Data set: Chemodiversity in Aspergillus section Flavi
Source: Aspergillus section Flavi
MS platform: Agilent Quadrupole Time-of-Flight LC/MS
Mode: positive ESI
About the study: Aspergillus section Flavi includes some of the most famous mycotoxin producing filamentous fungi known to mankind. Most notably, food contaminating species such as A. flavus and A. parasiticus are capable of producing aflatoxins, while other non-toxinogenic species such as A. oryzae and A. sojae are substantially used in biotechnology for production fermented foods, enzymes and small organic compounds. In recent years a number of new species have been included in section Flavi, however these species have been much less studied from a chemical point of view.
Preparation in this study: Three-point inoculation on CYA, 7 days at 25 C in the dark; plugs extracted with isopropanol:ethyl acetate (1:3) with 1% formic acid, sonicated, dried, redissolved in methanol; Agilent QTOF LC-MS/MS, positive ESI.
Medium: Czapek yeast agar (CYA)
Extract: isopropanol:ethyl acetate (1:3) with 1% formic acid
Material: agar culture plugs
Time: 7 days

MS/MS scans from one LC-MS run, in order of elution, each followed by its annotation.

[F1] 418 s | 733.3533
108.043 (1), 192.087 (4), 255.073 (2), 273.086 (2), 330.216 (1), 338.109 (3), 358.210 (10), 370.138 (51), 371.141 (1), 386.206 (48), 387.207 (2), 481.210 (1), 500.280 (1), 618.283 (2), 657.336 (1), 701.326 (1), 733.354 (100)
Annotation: No annotation.

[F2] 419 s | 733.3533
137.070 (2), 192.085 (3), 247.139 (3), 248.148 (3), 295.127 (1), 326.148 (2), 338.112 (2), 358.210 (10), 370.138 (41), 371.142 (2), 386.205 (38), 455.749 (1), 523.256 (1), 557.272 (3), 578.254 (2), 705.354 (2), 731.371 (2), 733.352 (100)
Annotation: Unknown.

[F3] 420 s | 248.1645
69.070 (10, C5H9+), 75.026 (4), 84.081 (6, C5H10N+), 95.084 (3), 112.039 (11, C5H6NO2+), 124.039 (100, C6H6NO2+), 124.132 (4), 124.165 (3), 125.042 (4), 138.054 (23, C7H8NO2+), 152.070 (19, C8H10NO2+ (loss of C7H12)), 166.086 (14, C9H12NO2+ (loss of C6H10)), 167.995 (4), 178.089 (7), 181.996 (8), 220.087 (3), 248.163 (38, C15H22NO2+ (precursor))
Annotation: Likely formula C15H21NO2 ([M+H]+, ion C15H22NO2+).
Structure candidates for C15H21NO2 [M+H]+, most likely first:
C=CC1CC(C)CC(C)C1c1c(O)cc[nH]c1=O (0.16)
CC1CCC2C(C1)c1c(cc[nH]c1=O)OC2(C)C (0.07)
CC1CC(C)C2c3c(cc[nH]c3=O)OC(C)C2C1 (0.07)
C=CC1CC(C)CC(C)C1c1cn(O)ccc1=O (in silico) (0.06)
something else (0.64)

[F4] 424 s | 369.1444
43.017 (7, C2H3O+), 115.054 (6, C9H7+), 125.023 (7, C6H5O3+), 134.059 (13, C8H8NO+), 142.063 (10), 143.073 (7), 144.080 (13, C10H10N+), 160.076 (26, C10H10NO+), 162.056 (6), 168.081 (7, C12H10N+), 170.060 (100, C11H8NO+), 170.096 (14, C12H12N+), 186.090 (16, C12H12NO+), 186.126 (6, C13H16N+), 212.070 (6, C13H10NO2+), 280.121 (7), 290.107 (6), 296.126 (6, C18H18NO3+ (loss of C2H3NO2))
Annotation: Likely formula C20H20N2O5 ([M+H]+, ion C20H21N2O5+).

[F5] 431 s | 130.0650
51.023 (2, C4H3+ (loss of C5H5N)), 56.941 (2), 60.985 (2), 77.038 (21, C6H5+ (loss of C3H3N)), 88.982 (1), 102.045 (2), 103.054 (33, C8H7+ (loss of HCN)), 128.049 (10), 130.065 (100, C9H8N+ (precursor))
Annotation: The ion is C9H8N+.

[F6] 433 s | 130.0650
44.049 (7), 44.991 (12), 51.022 (2, C4H3+ (loss of C5H5N)), 55.933 (14), 60.988 (7), 77.038 (30, C6H5+ (loss of C3H3N)), 84.078 (5), 88.979 (9), 103.054 (46, C8H7+ (loss of HCN)), 128.048 (16), 130.065 (100, C9H8N+ (precursor))
Annotation: The ion is C9H8N+.

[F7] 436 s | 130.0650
51.023 (83, C4H3+ (loss of C5H5N)), 55.934 (9), 56.050 (6), 60.986 (25), 77.039 (100, C6H5+ (loss of C3H3N)), 103.053 (17), 128.049 (14)
Annotation: The ion is C9H8N+.

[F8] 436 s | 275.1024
94.065 (10, C6H8N+), 126.054 (9, C6H8NO2+), 140.034 (28, C6H6NO3+), 154.048 (19), 172.039 (2), 182.044 (100, C8H8NO4+ (loss of C6H7N)), 213.079 (3), 239.082 (6, C14H11N2O2+ (loss of 2 H2O)), 257.091 (3), 257.202 (3), 275.103 (9, C14H15N2O4+ (precursor))
Annotation: Likely formula C14H14N2O4 ([M+H]+, ion C14H15N2O4+).

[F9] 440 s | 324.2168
43.053 (40), 55.053 (36, C4H7+), 59.048 (100, C3H7O+), 81.032 (57, C5H5O+), 81.070 (50, C6H9+), 83.048 (58, C5H7O+), 93.070 (45, C7H9+), 105.068 (43), 106.073 (45), 109.066 (37), 121.102 (39, C9H13+), 147.117 (41, C11H15+), 161.134 (71), 165.092 (41), 203.179 (37, C15H23+), 226.992 (55), 228.925 (39), 231.173 (45, C16H23O+ (loss of C2H7NO3))
Annotation: The ion is C18H30NO4+.

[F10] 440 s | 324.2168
43.016 (37), 43.053 (35), 55.017 (35, C3H3O+), 55.053 (58, C4H7+), 55.934 (43), 57.069 (37, C4H9+), 67.053 (45, C5H7+), 69.033 (57, C4H5O+), 77.038 (32, C6H5+), 81.033 (89, C5H5O+), 91.054 (75, C7H7+), 93.069 (98, C7H9+), 96.055 (40), 105.069 (100, C8H9+), 107.084 (53), 110.977 (52), 137.136 (58), 138.970 (93)
Annotation: The ion is C18H30NO4+.

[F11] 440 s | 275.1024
94.064 (17, C6H8N+), 126.055 (14, C6H8NO2+), 132.044 (6, C8H6NO+), 140.034 (32, C6H6NO3+), 154.049 (12, C7H8NO3+), 174.052 (3), 182.043 (100, C8H8NO4+ (loss of C6H7N)), 183.046 (2), 212.071 (2), 257.090 (5), 275.106 (8)
Annotation: Likely formula C14H14N2O4 ([M+H]+, ion C14H15N2O4+).

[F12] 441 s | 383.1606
79.054 (3), 148.076 (3), 174.092 (9), 182.082 (20), 215.129 (21), 216.138 (15, C14H18NO+), 225.138 (3), 243.150 (24, C15H19N2O+), 254.119 (16), 308.130 (3), 311.174 (6, C19H23N2O2+ (loss of C2O3)), 313.155 (16, C18H21N2O3+ (loss of C3H2O2)), 319.140 (4), 337.155 (43, C20H21N2O3+ (loss of CH2O2)), 347.101 (3), 355.166 (100, C20H23N2O4+ (loss of CO)), 365.150 (18, C21H21N2O4+ (loss of H2O)), 383.161 (6, C21H23N2O5+ (precursor))
Annotation: Likely formula C21H22N2O5 ([M+H]+, ion C21H23N2O5+).
Structure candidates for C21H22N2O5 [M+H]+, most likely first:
3-hydroxysperadine A, CC(O)=C1C(=O)C2C3C(Cc4cccc5c4C3(O)C(=O)N5C)C(C)(C)N2C1=O (0.30)
something else (0.70)
